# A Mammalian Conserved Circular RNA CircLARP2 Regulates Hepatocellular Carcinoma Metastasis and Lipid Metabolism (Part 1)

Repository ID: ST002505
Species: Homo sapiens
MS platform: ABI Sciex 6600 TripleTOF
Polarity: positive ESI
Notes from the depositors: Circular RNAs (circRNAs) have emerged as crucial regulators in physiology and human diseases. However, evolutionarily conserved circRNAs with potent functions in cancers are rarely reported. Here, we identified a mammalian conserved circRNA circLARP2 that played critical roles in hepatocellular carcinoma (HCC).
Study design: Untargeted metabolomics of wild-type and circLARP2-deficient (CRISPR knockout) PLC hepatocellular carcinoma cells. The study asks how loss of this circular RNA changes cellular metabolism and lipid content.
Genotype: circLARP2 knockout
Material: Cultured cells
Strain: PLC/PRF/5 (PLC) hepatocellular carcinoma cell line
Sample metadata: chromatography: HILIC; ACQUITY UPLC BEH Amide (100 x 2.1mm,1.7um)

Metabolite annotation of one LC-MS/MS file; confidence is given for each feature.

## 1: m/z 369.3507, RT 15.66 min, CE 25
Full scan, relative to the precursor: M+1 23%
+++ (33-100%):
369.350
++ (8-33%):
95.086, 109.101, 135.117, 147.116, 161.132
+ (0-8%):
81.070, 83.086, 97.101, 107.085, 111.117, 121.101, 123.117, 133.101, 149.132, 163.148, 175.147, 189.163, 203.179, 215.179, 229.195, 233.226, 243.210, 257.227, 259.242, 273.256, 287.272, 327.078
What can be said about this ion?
Ion formula C27H45+; adduct and structure open. Class: Steroids and steroid derivatives. May be an in-source fragment.

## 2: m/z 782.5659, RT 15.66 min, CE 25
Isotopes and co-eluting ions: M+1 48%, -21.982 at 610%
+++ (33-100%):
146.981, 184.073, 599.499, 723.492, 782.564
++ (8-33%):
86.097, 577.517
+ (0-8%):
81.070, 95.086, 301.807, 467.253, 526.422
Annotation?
Lipid PC 34:1 (C42H82NO8P, [M+Na]+); chains and positions are not fixed.

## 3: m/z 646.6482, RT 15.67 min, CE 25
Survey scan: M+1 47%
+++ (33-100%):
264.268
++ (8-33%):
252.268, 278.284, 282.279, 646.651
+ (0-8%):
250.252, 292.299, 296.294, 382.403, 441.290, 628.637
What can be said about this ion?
[M+H-H2O]+ of Cer 18:1;O2/25:0, C43H85NO3 (rule-based lipid annotation).

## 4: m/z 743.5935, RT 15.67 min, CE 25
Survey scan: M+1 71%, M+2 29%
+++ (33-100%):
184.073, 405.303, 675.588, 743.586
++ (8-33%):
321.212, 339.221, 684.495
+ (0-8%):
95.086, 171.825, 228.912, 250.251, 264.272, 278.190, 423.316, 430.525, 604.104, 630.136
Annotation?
Unknown.

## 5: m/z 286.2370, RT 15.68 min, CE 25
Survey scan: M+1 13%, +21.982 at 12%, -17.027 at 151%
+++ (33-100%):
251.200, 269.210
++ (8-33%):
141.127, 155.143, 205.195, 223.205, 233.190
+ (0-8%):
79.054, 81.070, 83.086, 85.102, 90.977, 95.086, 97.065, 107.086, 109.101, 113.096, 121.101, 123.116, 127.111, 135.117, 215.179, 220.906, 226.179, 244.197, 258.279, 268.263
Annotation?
Ion C16H32NO3+, likely [M+NH4]+ of C16H28O3; structure open.

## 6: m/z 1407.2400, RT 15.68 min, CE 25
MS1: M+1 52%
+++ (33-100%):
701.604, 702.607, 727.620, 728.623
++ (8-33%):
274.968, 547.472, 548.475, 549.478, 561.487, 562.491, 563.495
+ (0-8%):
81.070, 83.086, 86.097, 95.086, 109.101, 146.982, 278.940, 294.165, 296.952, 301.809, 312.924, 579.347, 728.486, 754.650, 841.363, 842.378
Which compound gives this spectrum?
Not annotated.

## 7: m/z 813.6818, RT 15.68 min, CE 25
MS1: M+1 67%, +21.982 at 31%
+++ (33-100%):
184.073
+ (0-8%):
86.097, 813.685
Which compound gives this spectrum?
Lipid: SM 42:2;O2 (C47H93N2O6P, [M+H]+).

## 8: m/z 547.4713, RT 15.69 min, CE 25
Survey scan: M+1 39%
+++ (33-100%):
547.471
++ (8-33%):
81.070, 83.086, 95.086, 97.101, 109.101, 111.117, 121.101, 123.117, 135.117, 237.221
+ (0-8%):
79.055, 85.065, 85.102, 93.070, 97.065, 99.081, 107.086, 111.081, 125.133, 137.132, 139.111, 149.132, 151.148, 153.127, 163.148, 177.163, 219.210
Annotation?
Ion formula C35H63O4+; adduct and structure open. Class: Glycerolipids.

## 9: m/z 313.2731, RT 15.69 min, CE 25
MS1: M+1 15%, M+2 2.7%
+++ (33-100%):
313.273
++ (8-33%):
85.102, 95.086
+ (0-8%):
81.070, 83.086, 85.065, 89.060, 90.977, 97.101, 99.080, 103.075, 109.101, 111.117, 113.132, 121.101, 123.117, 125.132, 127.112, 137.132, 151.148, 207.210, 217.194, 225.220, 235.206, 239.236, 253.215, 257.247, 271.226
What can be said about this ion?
Ion formula C19H37O3+; adduct and structure open.

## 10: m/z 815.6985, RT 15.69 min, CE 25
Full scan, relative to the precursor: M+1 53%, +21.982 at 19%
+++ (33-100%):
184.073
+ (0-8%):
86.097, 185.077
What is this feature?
Ion C47H96N2O6P+, likely [M+H]+ of C47H95N2O6P; structure open. Class: Sphingolipids.

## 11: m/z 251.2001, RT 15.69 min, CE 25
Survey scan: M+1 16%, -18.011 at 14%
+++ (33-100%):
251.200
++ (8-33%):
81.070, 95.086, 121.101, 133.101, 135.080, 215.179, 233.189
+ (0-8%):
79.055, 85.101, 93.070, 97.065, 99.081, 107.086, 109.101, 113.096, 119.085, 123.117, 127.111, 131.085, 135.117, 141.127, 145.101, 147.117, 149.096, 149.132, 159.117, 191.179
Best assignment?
Ion formula C16H27O2+; adduct and structure open.

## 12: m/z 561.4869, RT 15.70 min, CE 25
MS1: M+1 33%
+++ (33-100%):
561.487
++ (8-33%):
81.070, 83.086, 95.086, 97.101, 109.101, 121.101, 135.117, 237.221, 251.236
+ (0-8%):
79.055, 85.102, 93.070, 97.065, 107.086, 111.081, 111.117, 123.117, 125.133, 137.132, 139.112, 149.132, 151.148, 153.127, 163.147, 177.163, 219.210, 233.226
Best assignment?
Ion formula C36H65O4+; adduct and structure open. Class: Glycerolipids.

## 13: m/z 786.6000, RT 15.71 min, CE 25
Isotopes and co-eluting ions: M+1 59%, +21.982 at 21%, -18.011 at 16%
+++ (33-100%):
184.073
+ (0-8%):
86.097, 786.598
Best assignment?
Ion formula C44H85NO8P+; adduct and structure open. Class: Glycerophospholipids.

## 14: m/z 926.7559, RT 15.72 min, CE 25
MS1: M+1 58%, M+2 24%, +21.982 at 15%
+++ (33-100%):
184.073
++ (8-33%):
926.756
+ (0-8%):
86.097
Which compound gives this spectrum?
Lipid PC 46:2 (C54H104NO8P, [M+H]+); chains and positions are not fixed.

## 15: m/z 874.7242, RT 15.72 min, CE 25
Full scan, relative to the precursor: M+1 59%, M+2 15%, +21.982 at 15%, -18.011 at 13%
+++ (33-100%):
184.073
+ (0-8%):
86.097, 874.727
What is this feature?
Ion C50H101NO8P+, likely [M+H]+ of C50H100NO8P; structure open. Class: Glycerophospholipids.

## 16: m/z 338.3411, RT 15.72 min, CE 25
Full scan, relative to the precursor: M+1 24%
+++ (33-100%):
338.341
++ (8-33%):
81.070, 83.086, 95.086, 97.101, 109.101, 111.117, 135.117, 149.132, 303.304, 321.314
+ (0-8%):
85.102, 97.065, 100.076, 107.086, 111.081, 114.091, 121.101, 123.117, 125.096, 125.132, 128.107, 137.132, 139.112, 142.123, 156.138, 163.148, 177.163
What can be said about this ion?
Ion C22H44NO+, likely [M+H]+ of C22H43NO; structure open. Class: Fatty Acyls.

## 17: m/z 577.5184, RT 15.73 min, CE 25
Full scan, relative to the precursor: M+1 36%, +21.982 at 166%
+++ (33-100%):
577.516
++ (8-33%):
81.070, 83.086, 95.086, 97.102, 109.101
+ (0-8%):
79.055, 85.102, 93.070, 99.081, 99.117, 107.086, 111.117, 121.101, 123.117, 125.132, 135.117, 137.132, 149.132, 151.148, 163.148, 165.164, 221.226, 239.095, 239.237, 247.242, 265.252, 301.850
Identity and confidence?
Ion formula C37H69O4+; adduct and structure open. Class: Glycerolipids.

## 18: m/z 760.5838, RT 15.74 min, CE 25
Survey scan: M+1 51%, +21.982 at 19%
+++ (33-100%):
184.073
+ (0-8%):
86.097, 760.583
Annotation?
Ion C42H83NO8P+, likely [M+H]+ of C42H82NO8P; structure open. Class: Glycerophospholipids.

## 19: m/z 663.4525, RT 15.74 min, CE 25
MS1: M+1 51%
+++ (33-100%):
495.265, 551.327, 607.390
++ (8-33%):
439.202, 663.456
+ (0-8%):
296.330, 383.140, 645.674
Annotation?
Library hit: Tris(2,4-di-tert-butylphenyl)phosphate; C42H63O4P; [M+H]+; CC(C)(C)c1ccc(OP(=O)(Oc2ccc(C(C)(C)C)cc2C(C)(C)C)Oc2ccc(C(C)(C)C)cc2C(C)(C)C)c(C(C)(C)C)c1. Belongs to Organic acids and derivatives / Organic phosphoric acids and derivatives.

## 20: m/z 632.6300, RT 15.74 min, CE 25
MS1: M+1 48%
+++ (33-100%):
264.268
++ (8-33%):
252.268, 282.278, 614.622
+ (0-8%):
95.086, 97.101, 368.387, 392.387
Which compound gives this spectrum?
[M+H-H2O]+ of Cer 18:1;O2/24:0, C42H83NO3 (rule-based lipid annotation).

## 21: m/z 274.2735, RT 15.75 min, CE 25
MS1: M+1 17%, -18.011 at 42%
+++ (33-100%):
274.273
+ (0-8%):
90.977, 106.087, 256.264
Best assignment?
Ion formula C16H36NO2+; adduct and structure open.
Possible structures (probability): Palmitic acid, CCCCCCCCCCCCCCCC(=O)O as [M+NH4]+ (0.30); Lauryldiethanolamine, CCCCCCCCCCCCN(CCO)CCO as [M+H]+ (0.05); none of these (0.65)

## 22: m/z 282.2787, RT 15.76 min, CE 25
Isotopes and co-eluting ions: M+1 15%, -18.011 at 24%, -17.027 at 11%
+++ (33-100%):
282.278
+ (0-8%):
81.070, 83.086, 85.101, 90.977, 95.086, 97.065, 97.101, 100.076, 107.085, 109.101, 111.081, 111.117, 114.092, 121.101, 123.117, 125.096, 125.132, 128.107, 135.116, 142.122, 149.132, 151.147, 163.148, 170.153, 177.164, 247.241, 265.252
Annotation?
Ion formula C18H36NO+; adduct and structure open. Class: Fatty Acyls.
